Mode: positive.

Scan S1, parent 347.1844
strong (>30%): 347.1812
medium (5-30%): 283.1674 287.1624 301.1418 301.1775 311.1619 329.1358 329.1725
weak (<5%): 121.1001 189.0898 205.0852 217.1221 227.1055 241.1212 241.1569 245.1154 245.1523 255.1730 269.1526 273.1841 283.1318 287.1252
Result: No annotation. Elutes at 393 s.

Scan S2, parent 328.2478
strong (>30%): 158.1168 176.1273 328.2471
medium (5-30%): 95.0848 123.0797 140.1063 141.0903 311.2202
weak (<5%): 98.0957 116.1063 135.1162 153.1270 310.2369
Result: Level 3: C18H33NO4 | [M+H]+ | O1C(=O)CC(O)C(CC(C)C)NC(=O)CCCCCCCC1C or isomer. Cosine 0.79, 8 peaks. Elutes at 402 s.
Annotated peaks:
116.1063: C6H14NO+
123.0797: C8H11O+
135.1162: C10H15+ (loss of C8H19NO4)
140.1063: C8H14NO+ (loss of C10H20O3)
158.1168: C8H16NO2+ (loss of C10H18O2)
176.1273: C8H18NO3+ (loss of C10H16O)
310.2369: C18H32NO3+ (loss of H2O)
328.2471: C18H34NO4+ precursor

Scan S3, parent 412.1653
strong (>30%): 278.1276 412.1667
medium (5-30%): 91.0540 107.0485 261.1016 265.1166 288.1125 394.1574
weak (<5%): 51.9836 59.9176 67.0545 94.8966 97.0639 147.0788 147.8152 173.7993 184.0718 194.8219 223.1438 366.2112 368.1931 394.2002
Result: [M+H]+ of C25H21N3O3. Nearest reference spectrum Coelenteramide, O=C(Cc1ccc(O)cc1)Nc1ncc(-c2ccc(O)cc2)nc1Cc1ccccc1; the fit is partial, so an isomer is as likely. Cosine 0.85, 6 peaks. Elutes at 413 s.
Annotated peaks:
91.0540: C7H7+
107.0485: C7H7O+
261.1016: C17H13N2O+ (loss of C8H9NO2)
278.1276: C17H16N3O+ (loss of C8H6O2)
288.1125: C18H14N3O+ (loss of C7H8O2)
412.1667: C25H22N3O3+ precursor

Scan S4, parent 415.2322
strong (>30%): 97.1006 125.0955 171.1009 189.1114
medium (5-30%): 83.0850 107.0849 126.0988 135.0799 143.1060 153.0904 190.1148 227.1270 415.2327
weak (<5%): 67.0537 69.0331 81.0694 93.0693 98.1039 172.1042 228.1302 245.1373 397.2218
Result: Composition C21H35O8+; not identified further. Elutes at 416 s.
Annotated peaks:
83.0850: C6H11+
97.1006: C7H13+
107.0849: C8H11+
125.0955: C8H13O+
135.0799: C9H11O+
143.1060: C8H15O2+
153.0904: C9H13O2+
171.1009: C9H15O3+
189.1114: C9H17O4+
227.1270: C12H19O4+ (loss of C9H16O4)
415.2327: C21H35O8+ precursor

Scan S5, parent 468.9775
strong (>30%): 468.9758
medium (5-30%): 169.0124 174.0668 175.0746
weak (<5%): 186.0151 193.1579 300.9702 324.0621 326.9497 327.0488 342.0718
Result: Unassigned. Elutes at 422 s.

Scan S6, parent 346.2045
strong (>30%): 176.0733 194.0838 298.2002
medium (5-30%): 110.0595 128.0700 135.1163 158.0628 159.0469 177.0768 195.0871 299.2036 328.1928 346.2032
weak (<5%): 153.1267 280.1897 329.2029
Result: Tentative composition C17H32NO4S+. Elutes at 428 s.
Annotated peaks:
110.0595: C6H8NO+
128.0700: C6H10NO2+
135.1163: C10H15+
158.0628: C7H12NOS+ (loss of C10H20O3)
159.0469: C7H11O2S+ (loss of C10H21NO2)
176.0733: C7H14NO2S+ (loss of C10H18O2)
194.0838: C7H16NO3S+ (loss of C10H16O)
298.2002: C16H28NO4+ (loss of CH4S)
328.1928: C17H30NO3S+ (loss of H2O)
346.2032: C17H32NO4S+ precursor

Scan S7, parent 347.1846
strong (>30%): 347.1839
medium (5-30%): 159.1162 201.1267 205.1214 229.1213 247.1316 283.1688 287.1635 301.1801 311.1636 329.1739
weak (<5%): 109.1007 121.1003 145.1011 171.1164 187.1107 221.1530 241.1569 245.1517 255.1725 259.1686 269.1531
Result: Composition C20H27O5+; not identified further. Elutes at 450 s.
Annotated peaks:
109.1007: C8H13+
121.1003: C9H13+
145.1011: C11H13+
159.1162: C12H15+ (loss of C8H12O5)
171.1164: C13H15+ (loss of C7H12O5)
187.1107: C13H15O+ (loss of C7H12O4)
201.1267: C14H17O+ (loss of C6H10O4)
205.1214: C13H17O2+ (loss of C7H10O3)
221.1530: C14H21O2+ (loss of C6H6O3)
229.1213: C15H17O2+ (loss of C5H10O3)
241.1569: C17H21O+ (loss of C3H6O4)
245.1517: C16H21O2+ (loss of C4H6O3)
247.1316: C15H19O3+ (loss of C5H8O2)
255.1725: C18H23O+ (loss of C2H4O4)
259.1686: C17H23O2+ (loss of C3H4O3)
269.1531: C18H21O2+ (loss of C2H6O3)
283.1688: C19H23O2+ (loss of CH2O2 + H2O)
287.1635: C18H23O3+ (loss of C2H4O2)
311.1636: C20H23O3+ (loss of 2 H2O)
329.1739: C20H25O4+ (loss of H2O)
347.1839: C20H27O5+ precursor

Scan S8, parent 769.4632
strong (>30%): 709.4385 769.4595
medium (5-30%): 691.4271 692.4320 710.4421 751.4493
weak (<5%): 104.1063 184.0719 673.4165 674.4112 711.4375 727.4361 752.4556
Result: Unassigned. Elutes at 456 s.

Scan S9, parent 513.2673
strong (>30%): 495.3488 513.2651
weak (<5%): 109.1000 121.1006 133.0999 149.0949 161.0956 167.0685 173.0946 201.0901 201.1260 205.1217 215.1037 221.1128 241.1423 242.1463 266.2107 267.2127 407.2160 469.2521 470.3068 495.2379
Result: Unknown. Elutes at 467 s.

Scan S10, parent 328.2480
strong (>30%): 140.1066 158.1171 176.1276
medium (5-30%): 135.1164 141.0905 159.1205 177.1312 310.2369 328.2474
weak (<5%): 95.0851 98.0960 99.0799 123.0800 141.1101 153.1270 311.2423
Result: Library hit: CC(C)CC1NC(=O)CCCCCCCC(C)OC(=O)CC1O; C18H33NO4; [M+H]+. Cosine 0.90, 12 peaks. Elutes at 469 s.
Annotated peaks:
123.0800: C8H11O+
135.1164: C10H15+ (loss of C8H19NO4)
140.1066: C8H14NO+ (loss of C10H20O3)
158.1171: C8H16NO2+ (loss of C10H18O2)
176.1276: C8H18NO3+ (loss of C10H16O)
310.2369: C18H32NO3+ (loss of H2O)
328.2474: C18H34NO4+ precursor

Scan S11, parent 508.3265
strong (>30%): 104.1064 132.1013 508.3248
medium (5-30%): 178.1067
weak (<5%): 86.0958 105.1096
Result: Composition C28H46NO7+; not identified further. Elutes at 489 s.
Annotated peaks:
104.1064: C5H14NO+
132.1013: C6H14NO2+
178.1067: C7H16NO4+
508.3248: C28H46NO7+ precursor

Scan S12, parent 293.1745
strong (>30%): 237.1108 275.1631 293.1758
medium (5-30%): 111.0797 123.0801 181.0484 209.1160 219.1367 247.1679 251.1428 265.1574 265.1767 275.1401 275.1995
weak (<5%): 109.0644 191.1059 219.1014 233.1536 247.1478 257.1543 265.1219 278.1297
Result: Composition C17H25O4+; not identified further. Elutes at 492 s.
Annotated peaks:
109.0644: C7H9O+ (loss of C10H16O3)
111.0797: C7H11O+ (loss of C10H14O3)
123.0801: C8H11O+ (loss of C9H14O3)
181.0484: C9H9O4+ (loss of C8H16)
191.1059: C12H15O2+ (loss of C5H10O2)
209.1160: C12H17O3+ (loss of C5H8O)
219.1014: C13H15O3+ (loss of C4H10O)
219.1367: C14H19O2+ (loss of C3H6O2)
233.1536: C15H21O2+ (loss of C2H4O2)
237.1108: C13H17O4+ (loss of C4H8)
247.1679: C16H23O2+ (loss of CH2O2)
275.1631: C17H23O3+ (loss of H2O)
293.1758: C17H25O4+ precursor

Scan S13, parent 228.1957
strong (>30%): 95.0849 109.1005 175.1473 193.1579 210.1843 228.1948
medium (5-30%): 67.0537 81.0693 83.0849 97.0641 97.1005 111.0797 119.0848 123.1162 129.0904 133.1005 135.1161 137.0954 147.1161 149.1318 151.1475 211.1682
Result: Composition C13H26NO2+; not identified further. Elutes at 494 s.
Annotated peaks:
67.0537: C5H7+ (loss of C8H19NO2)
81.0693: C6H9+ (loss of C7H17NO2)
83.0849: C6H11+ (loss of C7H15NO2)
95.0849: C7H11+ (loss of C6H15NO2)
97.0641: C6H9O+ (loss of C7H17NO)
97.1005: C7H13+ (loss of C6H13NO2)
109.1005: C8H13+ (loss of C5H13NO2)
111.0797: C7H11O+ (loss of C6H15NO)
119.0848: C9H11+ (loss of C4H15NO2)
123.1162: C9H15+ (loss of C4H11NO2)
129.0904: C7H13O2+ (loss of C6H13N)
133.1005: C10H13+ (loss of C3H13NO2)
135.1161: C10H15+ (loss of C3H11NO2)
147.1161: C11H15+ (loss of C2H11NO2)
149.1318: C11H17+ (loss of C2H9NO2)
151.1475: C11H19+ (loss of C2H7NO2)
175.1473: C13H19+ (loss of 2 H2O + NH3)
193.1579: C13H21O+ (loss of H2O + NH3)
210.1843: C13H24NO+ (loss of H2O)
211.1682: C13H23O2+ (loss of NH3)
228.1948: C13H26NO2+ precursor

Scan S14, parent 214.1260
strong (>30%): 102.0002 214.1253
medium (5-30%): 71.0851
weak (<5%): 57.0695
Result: [M+H]+ of C11H19NOS: Octhilinone, CCCCCCCCn1sccc1=O. Elutes at 498 s.
Possible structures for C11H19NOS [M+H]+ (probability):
Octhilinone, CCCCCCCCn1sccc1=O, p=0.97
something else, p=0.03
Annotated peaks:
71.0851: C5H11+ (piece *CCCCC)
102.0002: C3H4NOS+ (loss of C8H16)
214.1253: C11H20NOS+ precursor

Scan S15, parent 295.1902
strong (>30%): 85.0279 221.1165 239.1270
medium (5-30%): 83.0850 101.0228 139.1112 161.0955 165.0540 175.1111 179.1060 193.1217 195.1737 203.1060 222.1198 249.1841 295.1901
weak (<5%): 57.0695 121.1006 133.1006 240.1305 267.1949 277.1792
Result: Ion C17H27O4+, likely [M+H]+ of C17H26O4; structure open. Elutes at 507 s.
Annotated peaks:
83.0850: C6H11+
85.0279: C4H5O2+
101.0228: C4H5O3+ (loss of C13H22O)
121.1006: C9H13+ (loss of C8H14O4)
133.1006: C10H13+ (loss of C7H14O4)
139.1112: C9H15O+ (loss of C8H12O3)
161.0955: C11H13O+ (loss of C6H14O3)
165.0540: C9H9O3+ (loss of C8H18O)
175.1111: C12H15O+ (loss of C5H12O3)
179.1060: C11H15O2+ (loss of C6H12O2)
193.1217: C12H17O2+ (loss of C5H10O2)
195.1737: C13H23O+ (loss of C4H4O3)
221.1165: C13H17O3+ (loss of C4H10O)
239.1270: C13H19O4+ (loss of C4H8)
249.1841: C16H25O2+ (loss of CH2O2)
277.1792: C17H25O3+ (loss of H2O)
295.1901: C17H27O4+ precursor

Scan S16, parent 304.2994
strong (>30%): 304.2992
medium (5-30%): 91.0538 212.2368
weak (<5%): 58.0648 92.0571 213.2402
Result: Benzododecinium, CCCCCCCCCCCC[N+](C)(C)Cc1ccccc1 or a close isomer (C21H38N, [M]+). Elutes at 524 s.
Possible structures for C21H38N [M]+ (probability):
Benzododecinium, CCCCCCCCCCCC[N+](C)(C)Cc1ccccc1, p=0.93
something else, p=0.07
Annotated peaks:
58.0648: C3H8N+
91.0538: C7H7+
212.2368: C14H30N+ (loss of C7H8)
304.2992: C21H38N+ precursor

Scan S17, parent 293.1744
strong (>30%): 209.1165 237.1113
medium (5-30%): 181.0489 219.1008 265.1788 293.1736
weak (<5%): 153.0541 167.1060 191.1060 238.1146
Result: Ion C17H25O4+, likely [M+H]+ of C17H24O4; structure open. Elutes at 541 s.
Annotated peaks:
181.0489: C9H9O4+ (loss of C8H16)
209.1165: C12H17O3+ (loss of C5H8O)
219.1008: C13H15O3+ (loss of C4H10O)
237.1113: C13H17O4+ (loss of C4H8)
265.1788: C16H25O3+ (loss of CO)
293.1736: C17H25O4+ precursor

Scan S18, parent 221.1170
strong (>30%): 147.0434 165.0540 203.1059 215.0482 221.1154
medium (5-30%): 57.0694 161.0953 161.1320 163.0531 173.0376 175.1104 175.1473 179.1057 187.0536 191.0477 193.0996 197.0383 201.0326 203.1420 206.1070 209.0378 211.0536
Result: Composition C13H17O3+; not identified further. Elutes at 541 s.
Annotated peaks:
57.0694: C4H9+ (loss of C9H8O3)
147.0434: C9H7O2+ (loss of C4H10O)
161.0953: C11H13O+ (loss of C2H4O2)
165.0540: C9H9O3+ (loss of C4H8)
175.1104: C12H15O+ (loss of CH2O2)
179.1057: C11H15O2+ (loss of C2H2O)
203.1059: C13H15O2+ (loss of H2O)
221.1154: C13H17O3+ precursor

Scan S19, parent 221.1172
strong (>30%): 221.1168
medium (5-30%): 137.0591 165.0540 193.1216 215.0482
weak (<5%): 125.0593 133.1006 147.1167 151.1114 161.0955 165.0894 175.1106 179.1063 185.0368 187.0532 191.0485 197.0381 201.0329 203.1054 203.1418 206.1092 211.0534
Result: Composition C13H17O3+; not identified further. Elutes at 553 s.
Annotated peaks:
125.0593: C7H9O2+ (loss of C6H8O)
133.1006: C10H13+ (loss of C3H4O3)
137.0591: C8H9O2+ (loss of C5H8O)
147.1167: C11H15+ (loss of C2H2O3)
151.1114: C10H15O+ (loss of C3H2O2)
161.0955: C11H13O+ (loss of C2H4O2)
165.0540: C9H9O3+ (loss of C4H8)
165.0894: C10H13O2+ (loss of C3H4O)
175.1106: C12H15O+ (loss of CH2O2)
179.1063: C11H15O2+ (loss of C2H2O)
193.1216: C12H17O2+ (loss of CO)
203.1054: C13H15O2+ (loss of H2O)
221.1168: C13H17O3+ precursor

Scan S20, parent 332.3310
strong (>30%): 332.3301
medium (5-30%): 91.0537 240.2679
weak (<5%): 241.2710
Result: Benzyl-dimethyl-tetradecylammonium, CCCCCCCCCCCCCC[N+](C)(C)Cc1ccccc1 or a close isomer (C23H42N, [M]+). Elutes at 556 s.
Possible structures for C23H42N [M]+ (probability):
Benzyl-dimethyl-tetradecylammonium, CCCCCCCCCCCCCC[N+](C)(C)Cc1ccccc1, p=0.97
something else, p=0.03
Annotated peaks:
91.0537: C7H7+
240.2679: C16H34N+ (loss of C7H8)
332.3301: C23H42N+ precursor

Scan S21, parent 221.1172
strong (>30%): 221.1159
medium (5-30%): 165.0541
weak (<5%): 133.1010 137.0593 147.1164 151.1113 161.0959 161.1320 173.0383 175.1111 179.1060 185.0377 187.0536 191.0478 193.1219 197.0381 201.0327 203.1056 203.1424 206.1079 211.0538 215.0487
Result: Composition C13H17O3+; not identified further. Elutes at 558 s.
Annotated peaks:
133.1010: C10H13+ (loss of C3H4O3)
137.0593: C8H9O2+ (loss of C5H8O)
147.1164: C11H15+ (loss of C2H2O3)
161.0959: C11H13O+ (loss of C2H4O2)
165.0541: C9H9O3+ (loss of C4H8)
175.1111: C12H15O+ (loss of CH2O2)
179.1060: C11H15O2+ (loss of C2H2O)
193.1219: C12H17O2+ (loss of CO)
203.1056: C13H15O2+ (loss of H2O)
221.1159: C13H17O3+ precursor

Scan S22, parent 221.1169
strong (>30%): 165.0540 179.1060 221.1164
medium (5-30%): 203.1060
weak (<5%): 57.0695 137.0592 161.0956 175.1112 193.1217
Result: Composition C13H17O3+; not identified further. Elutes at 566 s.
Annotated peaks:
165.0540: C9H9O3+ (loss of C4H8)
179.1060: C11H15O2+ (loss of C2H2O)
193.1217: C12H17O2+ (loss of CO)
203.1060: C13H15O2+ (loss of H2O)
221.1164: C13H17O3+ precursor

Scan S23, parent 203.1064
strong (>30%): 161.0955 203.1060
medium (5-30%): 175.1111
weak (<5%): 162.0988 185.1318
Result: Composition C13H15O2+; not identified further. Elutes at 566 s.
Annotated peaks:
161.0955: C11H13O+ (loss of C2H2O)
175.1111: C12H15O+ (loss of CO)
203.1060: C13H15O2+ precursor

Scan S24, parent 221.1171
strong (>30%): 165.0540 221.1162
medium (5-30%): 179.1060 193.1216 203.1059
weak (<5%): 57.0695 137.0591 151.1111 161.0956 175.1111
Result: Composition C13H17O3+; not identified further. Elutes at 567 s.
Annotated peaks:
137.0591: C8H9O2+ (loss of C5H8O)
161.0956: C11H13O+ (loss of C2H4O2)
165.0540: C9H9O3+ (loss of C4H8)
175.1111: C12H15O+ (loss of CH2O2)
179.1060: C11H15O2+ (loss of C2H2O)
193.1216: C12H17O2+ (loss of CO)
203.1059: C13H15O2+ (loss of H2O)
221.1162: C13H17O3+ precursor

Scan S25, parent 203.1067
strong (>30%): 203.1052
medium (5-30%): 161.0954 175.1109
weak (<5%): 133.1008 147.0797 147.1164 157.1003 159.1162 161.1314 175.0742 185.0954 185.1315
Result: Composition C13H15O2+; not identified further. Elutes at 570 s.
Annotated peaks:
161.0954: C11H13O+ (loss of C2H2O)
175.0742: C11H11O2+ (loss of C2H4)
175.1109: C12H15O+ (loss of CO)
185.0954: C13H13O+ (loss of H2O)
203.1052: C13H15O2+ precursor

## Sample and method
Source given for the study: environmental samples
Instrument: LTQ Orbitrap Elite
Sample metadata: latitude and longitude as deposited: 32.58 N, 117.14 W; material: seawater or river water; extract: PPL solid-phase extraction; site: Imperial Beach; method: LC-MS/MS positive mode, LTQ Orbitrap Elite; setting: pier ocean water
Dataset: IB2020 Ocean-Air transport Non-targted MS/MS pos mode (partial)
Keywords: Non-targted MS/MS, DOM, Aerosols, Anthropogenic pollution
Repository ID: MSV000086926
